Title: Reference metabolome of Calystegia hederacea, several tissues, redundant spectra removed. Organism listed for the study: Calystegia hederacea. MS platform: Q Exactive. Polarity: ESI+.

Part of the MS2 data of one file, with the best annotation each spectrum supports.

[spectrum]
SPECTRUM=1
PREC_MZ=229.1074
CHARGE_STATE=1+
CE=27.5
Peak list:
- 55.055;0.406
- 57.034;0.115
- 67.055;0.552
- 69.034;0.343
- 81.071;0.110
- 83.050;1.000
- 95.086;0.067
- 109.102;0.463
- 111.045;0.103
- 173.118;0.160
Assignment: Ion formula C11H17O5+; adduct and structure open.

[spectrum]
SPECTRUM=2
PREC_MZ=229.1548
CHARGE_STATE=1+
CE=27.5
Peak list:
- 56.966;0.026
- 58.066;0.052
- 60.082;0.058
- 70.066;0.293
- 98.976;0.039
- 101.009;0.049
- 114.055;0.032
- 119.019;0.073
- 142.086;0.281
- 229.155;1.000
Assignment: Ion formula C11H21N2O3+; adduct and structure open. Likely class: Carboxylic acids and derivatives.
Ranked candidates for C11H20N2O3 [M]+: Tmap, CC(C(=O)N1CCCC1C(=O)[O-])[N+](C)(C)C: 30% | not listed: 70%

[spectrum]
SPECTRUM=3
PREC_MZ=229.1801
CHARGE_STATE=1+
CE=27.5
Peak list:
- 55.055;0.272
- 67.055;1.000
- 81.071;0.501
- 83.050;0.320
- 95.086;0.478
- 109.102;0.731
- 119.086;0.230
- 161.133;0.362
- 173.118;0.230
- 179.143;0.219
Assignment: C13H25O3+; most likely C13H24O3 as [M+H]+. No structure assigned.

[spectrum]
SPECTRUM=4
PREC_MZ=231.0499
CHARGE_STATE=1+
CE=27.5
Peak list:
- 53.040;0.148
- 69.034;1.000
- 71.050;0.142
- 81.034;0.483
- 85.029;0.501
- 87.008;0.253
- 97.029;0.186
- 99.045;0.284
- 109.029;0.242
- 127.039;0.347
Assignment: Ion formula C9H11O7+; adduct and structure open.
Ranked candidates: O=C(O)CC(=O)OCC1OC(O)C(O)C(O)C1O as [M+H-2H2O]+: 44% | O=C1CC(=O)OC2C(O)C(O)OC(CO1)C2O as [M+H-H2O]+: 5% | not listed: 51%

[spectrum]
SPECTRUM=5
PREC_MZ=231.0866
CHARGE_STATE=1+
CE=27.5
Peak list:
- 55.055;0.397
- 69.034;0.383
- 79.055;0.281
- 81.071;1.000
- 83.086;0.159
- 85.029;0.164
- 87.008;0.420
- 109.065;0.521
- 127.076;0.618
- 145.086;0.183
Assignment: Ion formula C10H15O6+; adduct and structure open.

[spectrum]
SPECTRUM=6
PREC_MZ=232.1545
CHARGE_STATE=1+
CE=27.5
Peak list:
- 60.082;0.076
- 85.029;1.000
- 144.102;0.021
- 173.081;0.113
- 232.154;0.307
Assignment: Lipid: CAR 4:0 (C11H21NO4, [M+H]+). The spectrum gives chain length, not branching or attachment site.

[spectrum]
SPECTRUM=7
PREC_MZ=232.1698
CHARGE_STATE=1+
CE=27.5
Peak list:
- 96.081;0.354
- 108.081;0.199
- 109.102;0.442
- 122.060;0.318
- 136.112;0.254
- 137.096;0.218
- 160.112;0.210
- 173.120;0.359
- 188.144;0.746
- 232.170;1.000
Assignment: Ion formula C15H22NO+; adduct and structure open.

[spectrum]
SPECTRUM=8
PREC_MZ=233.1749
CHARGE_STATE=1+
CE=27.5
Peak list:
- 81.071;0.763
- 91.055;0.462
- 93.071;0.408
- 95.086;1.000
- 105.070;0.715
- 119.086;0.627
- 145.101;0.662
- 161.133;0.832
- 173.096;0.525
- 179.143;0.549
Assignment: C12H25O4+; most likely C12H24O4 as [M+H]+. No structure assigned.
Ranked candidates for C12H24O4 [M+H]+: 11,12-dihydroxydodecanoic acid, O=C(O)CCCCCCCCCC(O)CO: 4% | O=C(O)CCCCC(O)CCCCCCO (in silico): 3% | O=C(O)CCCCCC(O)CCCCCO (in silico): 3% | not listed: 90%
